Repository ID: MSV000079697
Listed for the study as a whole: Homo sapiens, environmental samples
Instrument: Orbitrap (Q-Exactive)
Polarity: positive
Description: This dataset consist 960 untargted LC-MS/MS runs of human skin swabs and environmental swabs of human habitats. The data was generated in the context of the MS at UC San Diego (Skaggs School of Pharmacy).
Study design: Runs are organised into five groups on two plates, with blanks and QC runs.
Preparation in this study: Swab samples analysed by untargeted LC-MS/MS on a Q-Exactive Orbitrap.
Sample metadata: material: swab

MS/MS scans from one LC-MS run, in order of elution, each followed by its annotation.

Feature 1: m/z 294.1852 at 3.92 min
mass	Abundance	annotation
91.0548	0.48	C7H7+
105.0703	0.36	C8H9+
117.0702	0.37	C9H9+
155.0857	0.11	C12H11+
191.0856	0.19	C15H11+
205.1018	0.08	C16H13+ loss of C4H11NO
218.1094	0.06
233.1325	1.00	C18H17+ loss of C2H7NO
234.1357	0.22
294.1852	0.34	C20H24NO+ precursor
Result: The ion is C20H24NO+. Likely class: Dibenzocycloheptenes.

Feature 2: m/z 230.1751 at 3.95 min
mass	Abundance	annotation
100.0398	0.14	C4H6NO2+
130.1591	0.07	C8H20N+
156.1020	0.23	C8H14NO2+ loss of C4H10O
157.1052	0.03
175.0155	0.17
212.1645	1.00	C12H22NO2+ loss of H2O
213.1679	0.18
230.1750	0.09	C12H24NO3+ precursor
Result: Ion C12H24NO3+, likely [M+H]+ of C12H23NO3; structure open. Likely class: Fatty Acyls.
Chance of each structure for C12H23NO3 [M+H]+: 4-(dibutylamino)-4-oxobutanoic acid, CCCCN(CCCC)C(=O)CCC(=O)O: 32%; 4-(octylamino)-4-oxobutanoic acid, CCCCCCCCNC(=O)CCC(=O)O: 4%; 4-[bis(2-methylpropyl)amino]-4-oxobutanoic acid, CC(C)CN(CC(C)C)C(=O)CCC(=O)O: 4%; something else: 60%

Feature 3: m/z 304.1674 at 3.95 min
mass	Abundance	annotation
174.9943	0.03
175.0155	1.00	C6H8O4P+
176.0189	0.08
231.0781	0.93	C10H16O4P+ loss of C4H11N
232.0814	0.12
287.1403	0.14	C14H24O4P+ loss of NH3
288.1487	0.03
Result: Ion C14H27NO4P+, likely [M+NH4]+ of C14H23O4P; structure open.
Chance of each structure for C14H23O4P [M+NH4]+: dibutyl phenyl phosphate, CCCCOP(=O)(OCCCC)Oc1ccccc1: 10%; (2,4-ditert-butylphenyl) dihydrogen phosphate, CC(C)(C)c1ccc(OP(=O)(O)O)c(C(C)(C)C)c1: 9%; (3,5-ditert-butylphenyl) dihydrogen phosphate, CC(C)(C)c1cc(OP(=O)(O)O)cc(C(C)(C)C)c1: 5%; something else: 76%

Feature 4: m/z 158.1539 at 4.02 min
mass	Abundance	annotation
90.9482	0.02
102.0918	0.38	C5H12NO+ loss of C4H8
103.0951	0.02
113.9641	0.04
125.0027	0.02
128.9509	0.06
135.9455	0.04
146.9615	0.04
153.9557	0.02
158.1540	1.00	C9H20NO+ precursor
Result: Ion C9H20NO+, likely [M+H]+ of C9H19NO; structure open.

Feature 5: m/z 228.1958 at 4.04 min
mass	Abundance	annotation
81.0705	0.44	C6H9+
83.0861	0.39	C6H11+
95.0860	1.00	C7H11+
97.1016	0.29	C7H13+
109.1016	0.68	C8H13+
115.0769	0.24
133.1013	0.29	C10H13+ loss of C3H13NO2
175.1483	0.55	C13H19+ loss of 2 H2O + NH3
193.1584	0.31	C13H21O+ loss of H2O + NH3
212.0653	0.23
Result: The ion is C13H26NO2+.

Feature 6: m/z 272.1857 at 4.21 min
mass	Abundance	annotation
109.1015	0.07	C8H13+
137.0962	0.04
139.0754	0.05	C8H11O2+
149.1325	0.05	C11H17+
151.1481	0.06	C11H19+
193.1588	0.04
195.1380	1.00	C12H19O2+ loss of C2H7NO2
196.1413	0.17
255.1589	0.56	C14H23O4+ loss of NH3
256.1624	0.12
Result: The ion is C14H26NO4+.

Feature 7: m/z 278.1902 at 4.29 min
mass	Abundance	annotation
91.0548	0.30	C7H7+
105.0703	0.24	C8H9+
117.0701	0.25	C9H9+
149.0235	0.14
155.0856	0.08	C12H11+
171.1380	0.08
191.0855	0.15	C15H11+ loss of C5H13N
233.1324	0.38	C18H17+ loss of C2H7N
234.1357	0.10
278.1902	1.00	C20H24N+ precursor
Result: The ion is C20H24N+. Likely class: Dibenzocycloheptenes.

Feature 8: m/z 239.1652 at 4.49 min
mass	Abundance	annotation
89.0603	0.95
91.0556	0.37
105.0350	0.35
109.1015	1.00	C8H13+
123.0823	0.27
133.0860	0.45
137.0961	0.61	C9H13O+
195.1253	0.45
221.1550	0.25	C14H21O2+ loss of H2O
239.1637	0.55	C14H23O3+ precursor
Result: The ion is C14H23O3+.

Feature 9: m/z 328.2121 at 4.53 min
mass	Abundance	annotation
124.0884	0.23
149.0961	0.38	C10H13O+
207.1272	0.27
229.1588	0.63	C16H21O+ loss of CH9NO4
247.1690	0.44	C16H23O2+ loss of CH7NO3
257.1573	0.24
275.1639	1.00	C17H23O3+ loss of 2 H2O + NH3
276.1677	0.34
293.1748	0.63	C17H25O4+ loss of H2O + NH3
311.1853	0.58	C17H27O5+ loss of NH3
Result: Ion C17H30NO5+, likely [M+NH4]+ of C17H26O5; structure open.

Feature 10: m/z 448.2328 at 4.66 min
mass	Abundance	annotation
81.0341	0.04	C5H5O+
111.0443	0.02
129.0547	0.03
133.0648	1.00	C9H9O+
134.0681	0.11
151.0753	0.05	C9H11O2+
279.1225	0.07	C15H19O5+
297.1330	0.29	C15H21O6+
298.1364	0.07
Result: Ion C24H34NO7+, likely [M+NH4]+ of C24H30O7; structure open. Likely class: Benzene and substituted derivatives.

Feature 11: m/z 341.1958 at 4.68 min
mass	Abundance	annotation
83.0497	0.09	C5H7O+
101.0602	0.11	C5H9O2+
107.0495	0.39	C7H7O+
119.0706	0.08	C5H11O3+
149.0597	0.41	C9H9O2+
163.1117	0.28	C11H15O+
267.1225	1.00	C14H19O5+ loss of C4H10O
268.1260	0.17
285.1327	0.07	C14H21O6+ loss of C4H8
323.1850	0.16	C18H27O5+ loss of H2O
Result: The ion is C18H29O6+. Likely class: Benzene and substituted derivatives.

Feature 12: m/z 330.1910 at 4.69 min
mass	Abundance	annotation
81.0705	0.46	C6H9+
95.0860	0.07	C7H11+
98.9846	0.08
115.0393	0.22	C5H7O3+
116.0708	0.08	C5H10NO2+
123.1170	1.00
124.1203	0.13
133.0513	0.06
138.1277	0.23	C9H16N+
149.0598	0.13	C9H9O2+
Result: Ion C16H28NO6+, likely [M+H]+ of C16H27NO6; structure open. Likely class: Fatty Acyls.

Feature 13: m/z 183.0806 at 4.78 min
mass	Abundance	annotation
95.0496	0.06	C6H7O+ loss of C7H4
105.0339	1.00	C7H5O+ benzoyl
106.0372	0.09
113.9640	0.14
123.0442	0.02
131.9744	0.07
141.9586	0.03
159.9692	0.04
183.0805	0.19	C13H11O+ precursor
Result: C13H10O, seen as [M+H]+; assigned to Benzophenone, O=C(c1ccccc1)c1ccccc1. Likely class: Benzene and substituted derivatives.
Chance of each structure for C13H10O [M+H]+: Benzophenone, O=C(c1ccccc1)c1ccccc1: 96%; something else: 4%

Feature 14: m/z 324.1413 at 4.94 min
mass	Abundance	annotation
81.0705	0.16	C6H9+
115.0393	0.13	C5H7O3+
123.1170	0.55
124.1204	0.07
155.0314	1.00	C5H8NaO4+
156.0347	0.07
277.1408	0.66
278.1443	0.13
279.1201	0.05	C13H20NaO5+ loss of CH3NO
324.1413	0.35	C14H23NNaO6+ precursor
Result: Ion C14H23NNaO6+, likely [M+Na]+ of C14H23NO6; structure open. Likely class: Fatty Acyls.

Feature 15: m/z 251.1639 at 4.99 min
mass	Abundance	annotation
79.0555	0.09
81.0705	0.29	C6H9+
95.0868	0.09	C7H11+
107.0871	0.19
109.1027	0.21
133.0665	0.31
139.0404	0.09	C7H7O3+
179.1082	0.15	C11H15O2+ loss of C4H8O
195.1016	0.83	C11H15O3+ loss of C4H8
251.1636	1.00	C15H23O3+ precursor
Result: The ion is C15H23O3+.

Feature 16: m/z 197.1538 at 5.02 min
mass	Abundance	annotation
81.0707	0.37	C6H9+
83.0861	0.76	C6H11+
85.0289	0.72	C4H5O2+
95.0861	0.76	C7H11+
97.1016	0.61	C7H13+
109.1027	0.59
141.0927	0.53
151.1502	0.33
179.1431	0.46	C12H19O+ loss of H2O
197.1535	1.00	C12H21O2+ precursor
Result: The ion is C12H21O2+.

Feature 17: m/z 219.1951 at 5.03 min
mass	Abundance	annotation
83.0862	0.12	C6H11+
89.0603	1.00
90.9773	0.16
101.0965	0.28	C6H13O+
107.0706	0.20	C4H11O3+
145.1240	0.07
163.0777	0.14
164.0836	0.14
177.0910	0.40
201.1295	0.06
Result: Ion C12H27O3+, likely [M+H]+ of C12H26O3; structure open. Likely class: Organooxygen compounds.
Chance of each structure for C12H26O3 [M+H]+: 1-[2-(2-butoxyethoxy)ethoxy]butane, CCCCOCCOCCOCCCC: 49%; something else: 51%

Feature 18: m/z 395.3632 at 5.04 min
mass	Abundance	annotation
133.0649	0.08	C9H9O+
163.1481	0.02
180.1744	0.05	C12H22N+
197.2013	0.58	C12H25N2+
198.1852	0.04	C12H24NO+
198.2046	0.09
377.3526	0.36	C24H45N2O+ loss of H2O
378.3556	0.12
379.3132	0.02
395.3631	1.00	C24H47N2O2+ precursor
Result: The ion is C24H47N2O2+.

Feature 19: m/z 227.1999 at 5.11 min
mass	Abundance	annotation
81.0705	0.48	C6H9+
83.0861	0.34	C6H11+
90.9782	0.55
95.0860	0.95	C7H11+
97.1027	0.23
107.0859	0.24	C8H11+
109.1016	0.75	C8H13+
121.1017	0.24	C9H13+
135.1187	0.29
227.2004	1.00	C14H27O2+ precursor
Result: Ion C14H27O2+, likely [M+H]+ of C14H26O2; structure open.

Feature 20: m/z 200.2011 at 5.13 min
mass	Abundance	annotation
81.0712	0.02
83.0871	0.02
88.0762	0.13	C4H10NO+
95.0866	0.01	C7H11+
100.0769	0.01	C5H10NO+
102.0918	0.09	C5H12NO+ loss of C7H14
116.1086	0.03
128.1448	0.02	C8H18N+ loss of C4H8O
128.9526	0.02
200.2009	1.00	C12H26NO+ precursor
Result: Ion C12H26NO+, likely [M+H]+ of C12H25NO; structure open.
Chance of each structure for C12H25NO [M+H]+: N,N-Dimethyldecanamide, CCCCCCCCCC(=O)N(C)C: 30%; Dodecanamide, CCCCCCCCCCCC(N)=O: 10%; something else: 60%

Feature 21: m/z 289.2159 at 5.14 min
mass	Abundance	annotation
83.0498	0.12	C5H7O+
109.1027	0.08
124.0872	0.12
127.0754	0.34	C7H11O2+
166.0976	0.11
201.1639	0.20	C15H21+ loss of C4H8O2
215.1832	0.11
249.1846	0.56	C16H25O2+ loss of C3H4
271.2097	0.18
289.2160	1.00	C19H29O2+ precursor
Result: The ion is C19H29O2+.

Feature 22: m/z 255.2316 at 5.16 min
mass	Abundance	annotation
81.0705	0.92	C6H9+
83.0862	1.00	C6H11+
95.0860	0.88	C7H11+
97.1017	0.88	C7H13+
107.0860	0.55	C8H11+
109.1016	0.67	C8H13+
121.1014	0.75	C9H13+
135.1187	0.72
149.1326	0.67
219.2106	0.94	C16H27+ loss of 2 H2O
Result: The ion is C16H31O2+. Likely class: Fatty Acyls.

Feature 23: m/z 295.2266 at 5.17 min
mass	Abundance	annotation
81.0705	0.27	C6H9+
90.9782	0.31
95.0861	0.37	C7H11+
109.1015	0.51	C8H13+
133.0667	0.32
135.1186	0.26
149.1326	0.50	C11H17+
277.2160	1.00	C18H29O2+ loss of H2O
278.2197	0.26
295.2262	0.42	C18H31O3+ precursor
Result: The ion is C18H31O3+.

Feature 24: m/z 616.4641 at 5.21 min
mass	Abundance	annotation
85.1018	0.24	C6H13+
87.0446	0.07	C4H7O2+
89.0603	1.00	C4H9O2+
90.0645	0.05
117.0927	0.08
133.0860	0.57	C6H13O3+
177.1123	0.16	C8H17O4+
229.2161	0.11	C14H29O2+
273.2420	0.07	C16H33O3+
599.4366	0.08	C30H63O11+ loss of NH3
Result: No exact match. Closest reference: Polidocanol, CCCCCCCCCCCCOCCOCCOCCOCCOCCOCCOCCOCCOCCO ([M+NH4]+ 600.4681), shifted by +15.9949 (+O). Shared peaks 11, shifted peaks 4. Ion C30H66NO11+, neutral C30H62O11. Likely change: an extra oxygen (hydroxylated or oxidized form). The formula is firmer than the structure.

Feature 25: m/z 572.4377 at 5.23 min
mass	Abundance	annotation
85.1017	0.23	C6H13+
89.0603	1.00	C4H9O2+
115.0392	0.06	C5H7O3+
117.0912	0.07	C6H13O2+
119.0858	0.66	C9H11+
133.0860	0.53	C6H13O3+
177.1121	0.17	C8H17O4+
229.2162	0.10	C14H29O2+
273.2432	0.06	C16H33O3+
555.4114	0.07	C28H59O10+ loss of NH3
Result: Ion C28H62NO10+, likely [M+NH4]+ of C28H58O10; structure open. Likely class: Organooxygen compounds.
Chance of each structure for C28H58O10 [M+NH4]+: CCCCCCCCCCOCCOCCOCCOCCOCCOCCOCCOCCOCCO: 53%; CC(C)CCCCCCCOCCOCCOCCOCCOCCOCCOCCOCCOCCO: 4%; something else: 43%

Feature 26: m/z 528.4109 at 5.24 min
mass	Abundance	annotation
85.1017	0.25	C6H13+
89.0602	1.00	C4H9O2+
117.0926	0.06
119.0872	0.22
133.0860	0.55	C6H13O3+
177.1122	0.17	C8H17O4+
229.2160	0.09	C14H29O2+
273.2468	0.06
511.3838	0.13	C26H55O9+ loss of NH3
512.3852	0.06
Result: Ion C26H58NO9+, likely [M+NH4]+ of C26H54O9; structure open. Likely class: Organooxygen compounds.
Chance of each structure for C26H54O9 [M+NH4]+: CCCCCCCCCCOCCOCCOCCOCCOCCOCCOCCOCCO: 46%; CC(C)CCCCCCCOCCOCCOCCOCCOCCOCCOCCOCCO: 5%; something else: 49%

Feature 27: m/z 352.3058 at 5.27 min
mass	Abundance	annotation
85.1018	0.23	C6H13+
89.0603	1.00
107.0707	0.07	C4H11O3+
133.0860	0.42
138.0495	0.19
177.1122	0.10
195.1227	0.34	C8H19O5+
229.2166	0.06
335.2792	0.47	C18H39O5+ loss of NH3
336.2828	0.13
Result: Ion C18H42NO5+, likely [M+NH4]+ of C18H38O5; structure open. Likely class: Organooxygen compounds.
Chance of each structure for C18H38O5 [M+NH4]+: 2-[2-[2-(2-decoxyethoxy)ethoxy]ethoxy]ethanol, CCCCCCCCCCOCCOCCOCCOCCO: 37%; 2-[2-[2-[2-(8-methylnonoxy)ethoxy]ethoxy]ethoxy]ethanol, CC(C)CCCCCCCOCCOCCOCCOCCO: 5%; something else: 58%

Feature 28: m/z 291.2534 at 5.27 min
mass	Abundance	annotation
83.0860	0.03
85.1018	0.29	C6H13+
89.0603	1.00
90.0635	0.06
95.0860	0.04
107.0708	0.06	C4H11O3+
117.0550	0.03
123.1170	0.03
133.0860	0.20
151.0965	0.31	C6H15O4+
Result: Ion C16H35O4+, likely [M+H]+ of C16H34O4; structure open. Likely class: Organooxygen compounds.
Chance of each structure for C16H34O4 [M+H]+: 2-[2-(2-decoxyethoxy)ethoxy]ethanol, CCCCCCCCCCOCCOCCOCCO: 30%; 2-[2-[2-(8-methylnonoxy)ethoxy]ethoxy]ethanol, CC(C)CCCCCCCOCCOCCOCCO: 16%; 2-[2-[2-(7-methylnonoxy)ethoxy]ethoxy]ethanol, CCC(C)CCCCCCOCCOCCOCCO: 6%; 2-[2-[2-(3-methylnonoxy)ethoxy]ethoxy]ethanol, CCCCCCC(C)CCOCCOCCOCCO: 6%; something else: 42%

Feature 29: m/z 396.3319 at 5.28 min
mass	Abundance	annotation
85.1018	0.24	C6H13+
89.0603	1.00	C4H9O2+
90.0637	0.06
133.0860	0.53	C6H13O3+
177.1147	0.10
229.2163	0.06
239.1488	0.18	C10H23O6+
357.1479	0.06
379.3068	0.43	C20H43O6+ loss of NH3
380.3096	0.11
Result: Ion C20H46NO6+, likely [M+NH4]+ of C20H42O6; structure open. Likely class: Organooxygen compounds.
Chance of each structure for C20H42O6 [M+NH4]+: 2-[2-[2-[2-(2-decoxyethoxy)ethoxy]ethoxy]ethoxy]ethanol, CCCCCCCCCCOCCOCCOCCOCCOCCO: 52%; CCCCC(C)CCCCOCCOCCOCCOCCOCCO: 6%; CCCCCCC(C)CCOCCOCCOCCOCCOCCO: 5%; CC(C)CCCCCCCOCCOCCOCCOCCOCCO: 4%; CCCCCC(C)CCCOCCOCCOCCOCCOCCO: 4%; something else: 29%

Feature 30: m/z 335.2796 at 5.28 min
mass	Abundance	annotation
85.1018	0.22	C6H13+
89.0603	1.00
90.0645	0.06
107.0707	0.06	C4H11O3+
133.0651	0.08
133.0861	0.35
151.0967	0.12	C6H15O4+
177.1124	0.06
195.1226	0.19	C8H19O5+
289.2206	0.05
Result: The ion is C18H39O5+. Likely class: Organooxygen compounds. Possibly an in-source product of 27.

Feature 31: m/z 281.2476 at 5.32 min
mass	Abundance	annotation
81.0705	0.60	C6H9+
83.0862	0.85	C6H11+
95.0861	0.87	C7H11+
97.1017	1.00	C7H13+
109.1028	0.57
111.1172	0.47	C8H15+
123.1171	0.39
133.1013	0.33	C10H13+
245.2305	0.54
263.2415	0.46
Result: The ion is C18H33O2+. Likely class: Fatty Acyls.

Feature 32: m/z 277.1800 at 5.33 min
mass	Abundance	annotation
91.0547	0.09	C7H7+
105.0702	0.08	C8H9+
109.1017	0.04
117.0701	0.07	C9H9+
149.0233	0.32	C8H5O3+
179.1064	0.11	C11H15O2+ loss of C6H10O
233.1324	0.12
235.1692	1.00	C15H23O2+ loss of C2H2O
236.1725	0.20
277.1799	0.76	C17H25O3+ precursor
Result: The ion is C17H25O3+.

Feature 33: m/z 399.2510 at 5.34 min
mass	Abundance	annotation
83.0861	0.24	C6H11+
98.9847	0.15	H4O4P+
101.0965	0.36	C6H13O+
119.0858	0.39
120.0893	0.08
143.0105	0.15	C2H8O5P+
199.0731	1.00	C6H16O5P+
200.0768	0.10
271.1548	0.09
299.1615	0.42	C12H28O6P+
Result: Tentative: Tri(butoxyethyl)phosphate (C18H39O7P, [M+H]+), CCCCOCCOP(=O)(OCCOCCCC)OCCOCCCC, or a close isomer.

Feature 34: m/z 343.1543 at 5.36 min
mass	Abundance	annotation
95.0497	0.02
95.0862	0.02
105.0339	0.74	C7H5O+
106.0372	0.06
109.1016	0.03
163.0754	1.00	C10H11O2+
164.0788	0.14
Result: The ion is C20H23O5+. Likely class: Benzene and substituted derivatives.

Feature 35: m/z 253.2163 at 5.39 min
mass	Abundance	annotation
81.0705	0.70	C6H9+
83.0861	0.32	C6H11+
95.0860	1.00	C7H11+
97.1016	0.29	C7H13+
109.1015	0.70	C8H13+
121.1013	0.23	C9H13+
123.1170	0.37
135.1169	0.20	C10H15+
217.1949	0.23	C16H25+ loss of 2 H2O
235.2053	0.24	C16H27O+ loss of H2O
Result: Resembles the [M+H]+ spectrum of FA 20:2 (m/z 309.2788); the precursor differs by -C4H8. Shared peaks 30, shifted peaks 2. Ion C16H29O2+, neutral C16H28O2. Likely change: C4H8 fewer (shorter chain). The formula is firmer than the structure.

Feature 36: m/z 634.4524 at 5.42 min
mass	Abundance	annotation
85.1017	0.21	C6H13+
87.0446	0.17	C4H7O2+
89.0602	1.00	C4H9O2+
121.0650	0.19	C8H9O+
133.0860	0.69	C6H13O3+
165.0909	0.12	C10H13O2+
177.1122	0.21	C8H17O4+
247.2055	0.26	C17H27O+
291.2316	0.32	C19H31O2+
617.4253	0.11	C33H61O10+ loss of NH3
Result: [M+NH4]+ of Nonoxynol-9 (C33H60O10); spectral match. CCCCCCCCCc1ccc(OCCOCCOCCOCCOCCOCCOCCOCCOCCO)cc1. (Benzenoids / Phenol ethers)

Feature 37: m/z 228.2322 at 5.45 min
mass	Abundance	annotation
81.0705	0.04	C6H9+
83.0862	0.05	C6H11+
88.0763	0.08	C4H10NO+
95.0871	0.05
97.1016	0.04	C7H13+
102.0916	0.06	C5H12NO+
109.1014	0.04	C8H13+
111.1183	0.02
148.0886	0.03
228.2322	1.00	C14H30NO+ precursor
Result: Ion C14H30NO+, likely [M+H]+ of C14H29NO; structure open.
Chance of each structure for C14H29NO [M+H]+: Tetradecanamide, CCCCCCCCCCCCCC(N)=O: 22%; something else: 78%

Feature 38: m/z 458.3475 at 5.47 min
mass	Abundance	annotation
85.1018	0.26	C6H13+
89.0603	1.00
119.0858	0.84	C9H11+
121.0650	0.77	C8H9O+
133.0860	0.67
135.0805	0.25	C9H11O+
165.0910	0.50	C10H13O2+
315.1801	0.99	C16H27O6+
316.1836	0.21
441.3208	0.28	C25H45O6+ loss of NH3
Result: The ion is C25H48NO6+.
